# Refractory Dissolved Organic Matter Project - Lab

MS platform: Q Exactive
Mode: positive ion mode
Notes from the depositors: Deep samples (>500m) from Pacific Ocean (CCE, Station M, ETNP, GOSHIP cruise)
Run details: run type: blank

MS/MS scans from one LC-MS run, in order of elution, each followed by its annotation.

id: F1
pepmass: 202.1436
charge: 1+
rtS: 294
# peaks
(97.101 71) <C7H13+>
(107.085 86) <C8H11+>
(125.096 248) <C8H13O+>
(135.080 108) <C9H11O+>
(142.122 137) <C8H16NO+>
(142.158 322)
(152.106 62) <C9H14NO+>
(153.091 176) <C9H13O2+>
(170.117 999) <C9H16NO2+>
(171.101 53) <C9H15O3+>
(202.144 33) <C10H20NO3+ precursor>
END
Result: C10H20NO3+; most likely C10H19NO3 as [M+H]+. No structure assigned. Likely class: Fatty Acyls. Confidence 0.95.
Structure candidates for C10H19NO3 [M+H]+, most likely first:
- methyl 9-amino-9-oxononanoate, COC(=O)CCCCCCCC(N)=O (42%)
- 10-amino-10-oxodecanoic acid, NC(=O)CCCCCCCCC(=O)O (3%)
- 8-amino-3,6-dimethyl-8-oxooctanoic acid, CC(CCC(C)CC(=O)O)CC(N)=O (3%)
- something else (52%)

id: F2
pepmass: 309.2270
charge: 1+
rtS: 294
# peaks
(57.034 43) <C3H5O+>
(59.049 999) <C3H7O+>
(99.080 33)
(117.090 600) <C6H13O2+>
(175.132 77) <C9H19O3+>
(185.130 32)
(210.002 31)
(291.206 31)
END
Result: C15H33O6+; most likely C15H32O6 as [M+H]+. No structure assigned. Confidence 0.97.
Structure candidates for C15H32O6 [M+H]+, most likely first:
- PPG (5), CC(O)COC(C)COC(C)COC(C)COC(C)CO (28%)
- CC(O)COCC(C)OC(C)COCC(C)OC(C)CO (8%)
- CC(O)COC(C)COCC(C)OCC(C)OCC(C)O (4%)
- OCCCOCCCOCCCOCCCOCCCO (3%)
- something else (57%)

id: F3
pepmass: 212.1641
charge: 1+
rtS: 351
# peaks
(81.069 35) <C6H9+>
(83.085 67) <C6H11+>
(93.069 36) <C7H9+>
(97.064 34) <C6H9O+>
(100.075 26) <C5H10NO+>
(107.085 31) <C8H11+>
(111.080 45) <C7H11O+>
(114.091 39) <C6H12NO+>
(121.101 29) <C9H13+>
(149.132 369) <C11H17+>
(159.116 49) <C12H15+>
(166.159 424) <C11H20N+>
(167.143 172) <C11H19O+>
(177.127 39) <C12H17O+>
(184.169 175) <C11H22NO+>
(194.153 64) <C12H20NO+>
(195.137 28) <C12H19O2+>
(212.164 999) <C12H22NO2+ precursor>
END
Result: Composition C12H22NO2+; not identified further. Confidence 1.00.

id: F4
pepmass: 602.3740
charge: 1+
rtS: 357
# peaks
(89.059 112) <C4H9O2+>
(133.086 100) <C6H13O3+>
(215.127 999) <C11H19O4+>
(241.144 40)
(259.153 239) <C13H23O5+>
(303.179 171) <C15H27O6+>
(347.207 52)
END
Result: C27H56NO13+; most likely C27H52O13 as [M+NH4]+. No structure assigned. Confidence 0.97.
Structure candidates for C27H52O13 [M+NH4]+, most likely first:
- O=C(O)CCCCCCCC(=O)OCCOCCOCCOCCOCCOCCOCCOCCOCCO (in silico) (15%)
- O=C(CCCCCCCC(=O)OCCOCCOCCOCCOCCO)OCCOCCOCCOCCO (in silico) (7%)
- something else (78%)

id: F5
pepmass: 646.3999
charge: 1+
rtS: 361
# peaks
(89.059 104) <C4H9O2+>
(133.085 107) <C6H13O3+>
(215.127 999) <C11H19O4+>
(241.142 36)
(259.153 218) <C13H23O5+>
(303.180 163) <C15H27O6+>
(347.207 54)
END
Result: C29H60NO14+; most likely C29H56O14 as [M+NH4]+. No structure assigned. Confidence 0.97.
Structure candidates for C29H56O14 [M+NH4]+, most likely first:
- O=C(O)CCCCCCCC(=O)OCCOCCOCCOCCOCCOCCOCCOCCOCCOCCO (in silico) (16%)
- something else (84%)

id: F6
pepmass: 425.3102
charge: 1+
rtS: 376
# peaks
(57.034 83) <C3H5O+>
(59.049 999) <C3H7O+>
(64.938 46)
(67.017 45) <C4H3O+>
(110.845 55)
(115.075 56) <C6H11O2+>
(117.091 918) <C6H13O2+>
(160.135 45)
(175.132 169) <C9H19O3+>
(179.850 44)
(191.121 55)
(208.215 50)
(245.223 48)
(261.737 46)
(334.830 49)
(363.168 47)
(373.441 46)
END
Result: PPG (7), CC(O)COC(C)COC(C)COC(C)COC(C)COC(C)COC(C)CO; C21H44O8, [M+H]+. No standard was run. Likely class: Organooxygen compounds. Confidence 0.94.
Structure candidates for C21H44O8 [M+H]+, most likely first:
- PPG (7), CC(O)COC(C)COC(C)COC(C)COC(C)COC(C)COC(C)CO (94%)
- something else (6%)

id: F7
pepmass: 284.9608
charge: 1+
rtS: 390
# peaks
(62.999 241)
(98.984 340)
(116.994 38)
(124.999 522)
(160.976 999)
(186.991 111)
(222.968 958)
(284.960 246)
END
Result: Putatively Tris(2-chloroethyl) phosphate (C6H12Cl3O4P, [M+H]+): O=P(OCCCl)(OCCCl)OCCCl

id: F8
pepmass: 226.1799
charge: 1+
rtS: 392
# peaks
(81.069 58) <C6H9+>
(83.085 56) <C6H11+>
(95.085 56) <C7H11+>
(97.101 45) <C7H13+>
(107.085 47) <C8H11+>
(111.080 28) <C7H11O+>
(114.091 26) <C6H12NO+>
(121.101 49) <C9H13+>
(124.112 29) <C8H14N+>
(163.148 269) <C12H19+>
(173.132 64) <C13H17+>
(180.174 430) <C12H22N+>
(181.158 127) <C12H21O+>
(190.158 27) <C13H20N+>
(198.185 149) <C12H24NO+>
(208.169 94) <C13H22NO+>
(209.153 24) <C13H21O2+>
(226.179 999) <C13H24NO2+ precursor>
END
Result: Composition C13H24NO2+; not identified further. Confidence 1.00.

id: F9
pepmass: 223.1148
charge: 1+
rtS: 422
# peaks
(151.057 117) <C9H11S+>
(163.057 664) <C10H11S+>
(171.117 21)
(172.124 267) <C13H16+•>
(176.065 39)
(177.073 414) <C11H13S+>
(205.104 291) <C13H17S+>
(223.115 999) <C13H19OS+ precursor>
END
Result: Composition C13H19OS+; not identified further. Confidence 1.00.

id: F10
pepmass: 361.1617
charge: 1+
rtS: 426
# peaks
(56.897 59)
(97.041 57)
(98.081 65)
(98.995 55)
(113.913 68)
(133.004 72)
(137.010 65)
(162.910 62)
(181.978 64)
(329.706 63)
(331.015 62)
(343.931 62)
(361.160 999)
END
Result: Unassigned.

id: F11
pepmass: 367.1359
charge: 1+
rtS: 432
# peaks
(195.062 121) <C8H12NaO4+>
(281.099 232) <C12H18NaO6+>
(367.135 999) <C16H24NaO8+ precursor>
END
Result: Composition C16H24NaO8+; not identified further. Confidence 0.97.

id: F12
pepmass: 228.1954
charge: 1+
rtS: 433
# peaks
(81.069 196) <C6H9+>
(83.085 265) <C6H11+>
(95.085 577) <C7H11+>
(97.101 254) <C7H13+>
(109.101 533) <C8H13+>
(111.080 110) <C7H11O+>
(119.085 143) <C9H11+>
(123.116 82) <C9H15+>
(133.101 175) <C10H13+>
(135.116 73) <C10H15+>
(137.096 94)
(147.116 127) <C11H15+>
(151.148 170) <C11H19+>
(175.148 999) <C13H19+>
(193.158 507) <C13H21O+>
(210.185 552) <C13H24NO+>
(211.168 184) <C13H23O2+>
(228.195 414) <C13H26NO2+ precursor>
END
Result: Composition C13H26NO2+; not identified further. Confidence 1.00.

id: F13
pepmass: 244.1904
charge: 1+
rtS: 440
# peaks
(149.132 156) <C11H17+>
(159.116 36)
(166.159 82) <C11H20N+>
(167.142 128) <C11H19O+>
(177.127 38)
(184.169 79) <C11H22NO+>
(194.153 37)
(212.164 999) <C12H22NO2+>
(213.147 43) <C12H21O3+>
END
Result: C13H26NO3+; most likely C13H25NO3 as [M+H]+. No structure assigned. Likely class: Fatty Acyls. Confidence 0.98.

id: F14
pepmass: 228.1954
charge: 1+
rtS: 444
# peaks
(81.069 173) <C6H9+>
(83.085 237) <C6H11+>
(95.085 554) <C7H11+>
(97.101 226) <C7H13+>
(109.101 567) <C8H13+>
(111.080 92) <C7H11O+>
(119.085 136) <C9H11+>
(123.116 105) <C9H15+>
(133.100 157) <C10H13+>
(137.096 96)
(147.117 121) <C11H15+>
(149.132 104) <C11H17+>
(151.147 160) <C11H19+>
(175.147 999) <C13H19+>
(193.158 452) <C13H21O+>
(210.184 649) <C13H24NO+>
(211.168 170) <C13H23O2+>
(228.195 426) <C13H26NO2+ precursor>
END
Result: Composition C13H26NO2+; not identified further. Likely class: Fatty Acyls. Confidence 1.00.

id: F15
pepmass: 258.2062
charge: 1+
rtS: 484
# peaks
(163.148 160) <C12H19+>
(173.132 63) <C13H17+>
(180.174 116) <C12H22N+>
(181.158 120) <C12H21O+>
(198.185 65) <C12H24NO+>
(208.169 51) <C13H22NO+>
(226.180 999) <C13H24NO2+>
(227.163 33)
END
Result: C14H28NO3+; most likely C14H27NO3 as [M+H]+. No structure assigned. Likely class: Fatty Acyls. Confidence 0.97.
Structure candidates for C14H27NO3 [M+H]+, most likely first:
- COC(=O)CCCCCCCCCCCC(N)=O (in silico) (9%)
- 14-amino-14-oxotetradecanoic acid, NC(=O)CCCCCCCCCCCCC(=O)O (in silico) (3%)
- something else (88%)

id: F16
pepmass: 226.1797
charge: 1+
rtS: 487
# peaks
(81.070 54) <C6H9+>
(83.085 46) <C6H11+>
(91.054 38) <C7H7+>
(95.085 57) <C7H11+>
(97.101 40) <C7H13+>
(107.085 35) <C8H11+>
(121.100 50) <C9H13+>
(128.107 25) <C7H14NO+>
(163.148 236) <C12H19+>
(173.132 53) <C13H17+>
(180.174 372) <C12H22N+>
(181.158 130) <C12H21O+>
(190.159 29) <C13H20N+>
(197.042 27)
(198.185 138) <C12H24NO+>
(208.169 51) <C13H22NO+>
(211.057 140)
(226.180 999) <C13H24NO2+ precursor>
END
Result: Composition C13H24NO2+; not identified further. Confidence 1.00.

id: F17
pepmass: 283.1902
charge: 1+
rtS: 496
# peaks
(79.082 49)
(83.046 52)
(89.059 77)
(121.064 230) <C8H9O+>
(149.096 999) <C10H13O+>
(153.959 51)
(162.829 61)
(205.057 53)
(255.137 49)
(264.984 61)
END
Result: C16H27O4+; most likely C16H26O4 as [M+H]+. No structure assigned. Confidence 0.92.

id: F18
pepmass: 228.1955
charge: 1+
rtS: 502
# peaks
(72.984 101)
(76.921 127)
(83.086 356) <C6H11+>
(95.085 528) <C7H11+>
(109.101 468) <C8H13+>
(149.132 116) <C11H17+>
(151.148 242) <C11H19+>
(153.994 102)
(175.147 999) <C13H19+>
(192.842 126)
(193.159 404) <C13H21O+>
(200.047 309)
(210.184 731) <C13H24NO+>
(221.150 140)
(228.197 346) <C13H26NO2+ precursor>
END
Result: C13H26NO2+; most likely C13H25NO2 as [M+H]+. No structure assigned. Confidence 0.80.
Structure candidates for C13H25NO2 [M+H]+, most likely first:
- 13-aminotridec-8-enoic acid, NCCCCC=CCCCCCCC(=O)O (35%)
- something else (65%)

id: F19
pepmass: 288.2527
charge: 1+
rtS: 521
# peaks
(88.075 561) <C4H10NO+>
(106.086 999) <C4H12NO2+>
(227.200 458) <C14H27O2+>
(270.242 59) <C16H32NO2+>
(288.250 226) <C16H34NO3+ precursor>
END
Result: [M+H]+ of Lauryl diethanolamide (C16H33NO3); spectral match. CCCCCCCCCCCC(=O)N(CCO)CCO Branching and double-bond position are not determined by this spectrum. (Lipids and lipid-like molecules / Fatty Acyls)

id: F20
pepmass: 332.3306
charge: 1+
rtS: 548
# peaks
(91.054 38) <C7H7+>
(100.075 15)
(119.085 412) <C9H11+>
(136.112 111) <C9H14N+>
(212.237 175) <C14H30N+>
(240.268 50) <C16H34N+>
(332.331 999) <C23H42N+ precursor>
END
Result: Composition C23H42N+; not identified further. Likely class: Benzene and substituted derivatives. Confidence 1.00.

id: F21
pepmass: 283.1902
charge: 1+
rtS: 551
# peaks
(71.085 217) <C5H11+>
(95.085 311) <C7H11+>
(109.101 418) <C8H13+>
(123.116 320) <C9H15+>
(135.080 219) <C9H11O+>
(139.075 191) <C8H11O2+>
(151.148 240) <C11H19+>
(153.090 240) <C9H13O2+>
(163.148 522) <C12H19+>
(165.163 999) <C12H21+>
(181.085 210) <C10H13O3+>
(191.142 200) <C13H19O+>
(195.101 410) <C11H15O3+>
(205.158 389) <C14H21O+>
(209.153 619) <C13H21O2+>
(233.153 382) <C15H21O2+>
(251.163 225) <C15H23O3+>
(283.189 461) <C16H27O4+ precursor>
END
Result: C16H27O4+; most likely C16H26O4 as [M+H]+. No structure assigned. Confidence 0.86.

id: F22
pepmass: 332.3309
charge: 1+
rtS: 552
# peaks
(119.085 999) <C9H11+>
(120.088 44)
(212.237 283) <C14H30N+>
(214.252 44) <C14H32N+>
(332.330 997) <C23H42N+ precursor>
END
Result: Composition C23H42N+; not identified further. Confidence 1.00.

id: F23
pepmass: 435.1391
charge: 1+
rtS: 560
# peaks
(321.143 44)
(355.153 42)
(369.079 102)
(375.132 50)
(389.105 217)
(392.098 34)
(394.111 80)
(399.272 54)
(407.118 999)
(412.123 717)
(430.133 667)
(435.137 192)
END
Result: Not annotated.

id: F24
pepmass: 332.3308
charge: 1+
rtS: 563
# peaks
(91.054 54) <C7H7+>
(119.085 17) <C9H11+>
(212.237 5) <C14H30N+>
(240.268 113) <C16H34N+>
(241.271 15)
(332.330 999) <C23H42N+ precursor>
END
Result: Composition C23H42N+; not identified further. Likely class: Benzene and substituted derivatives. Confidence 1.00.

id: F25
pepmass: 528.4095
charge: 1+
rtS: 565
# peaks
(57.070 37)
(71.085 85) <C5H11+>
(85.101 148) <C6H13+>
(87.044 45) <C4H7O2+>
(89.059 820) <C4H9O2+>
(107.070 81) <C4H11O3+>
(117.091 31)
(130.086 37)
(131.069 32)
(133.085 999) <C6H13O3+>
(141.163 38)
(177.112 270) <C8H17O4+>
(327.204 35)
(371.226 61) <C16H35O9+>
END
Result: C26H58NO9+; most likely C26H54O9 as [M+NH4]+. No structure assigned. Confidence 0.95.
Structure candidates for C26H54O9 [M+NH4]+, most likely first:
- CCCCCCCCCCC(O)COCCOCCOCCOCCOCCOCCOCCO (15%)
- OCCCCCCCCCCCCOCCOCCOCCOCCOCCOCCOCCO (in silico) (5%)
- CCCCCCCCCCCC(O)OCCOCCOCCOCCOCCOCCOCCO (in silico) (3%)
- something else (77%)

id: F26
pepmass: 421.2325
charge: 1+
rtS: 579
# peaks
(105.033 122) <C7H5O+>
(146.981 360) <C2H5NaO4P+>
(164.991 24)
(203.044 112) <C6H13NaO4P+>
(221.054 169) <C6H15NaO5P+>
(321.143 786) <C12H27NaO6P+>
(421.229 999) <C18H39NaO7P+ precursor>
END
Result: C18H39NaO7P+; most likely C18H39O7P as [M+Na]+. No structure assigned. Likely class: Organic phosphoric acids and derivatives. Confidence 0.99.
Structure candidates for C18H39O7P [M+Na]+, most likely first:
- Tri(butoxyethyl)phosphate, CCCCOCCOP(=O)(OCCOCCCC)OCCOCCCC (17%)
- something else (83%)

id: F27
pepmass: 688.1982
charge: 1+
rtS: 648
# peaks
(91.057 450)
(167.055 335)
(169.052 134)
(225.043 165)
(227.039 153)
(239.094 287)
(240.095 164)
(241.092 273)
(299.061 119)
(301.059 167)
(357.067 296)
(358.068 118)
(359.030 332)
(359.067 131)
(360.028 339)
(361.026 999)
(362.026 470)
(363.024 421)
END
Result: Unassigned.

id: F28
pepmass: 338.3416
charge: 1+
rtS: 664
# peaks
(69.069 325) <C5H9+>
(71.085 237) <C5H11+>
(81.069 286) <C6H9+>
(83.085 577) <C6H11+>
(95.085 420) <C7H11+>
(97.101 686) <C7H13+>
(100.075 263) <C5H10NO+>
(109.101 328) <C8H13+>
(111.116 448) <C8H15+>
(114.091 429) <C6H12NO+>
(121.101 290) <C9H13+>
(128.107 311) <C7H14NO+>
(135.116 423) <C10H15+>
(149.132 375) <C11H17+>
(163.148 251) <C12H19+>
(303.304 580) <C22H39+>
(321.314 444) <C22H41O+>
(338.341 999) <C22H44NO+ precursor>
END
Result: Composition C22H44NO+; not identified further. Likely class: Fatty Acyls. Confidence 1.00.

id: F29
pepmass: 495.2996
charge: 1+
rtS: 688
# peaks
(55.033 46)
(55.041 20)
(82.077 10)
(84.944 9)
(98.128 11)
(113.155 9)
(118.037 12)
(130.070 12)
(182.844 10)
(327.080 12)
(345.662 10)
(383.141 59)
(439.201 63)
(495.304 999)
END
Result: Unknown.
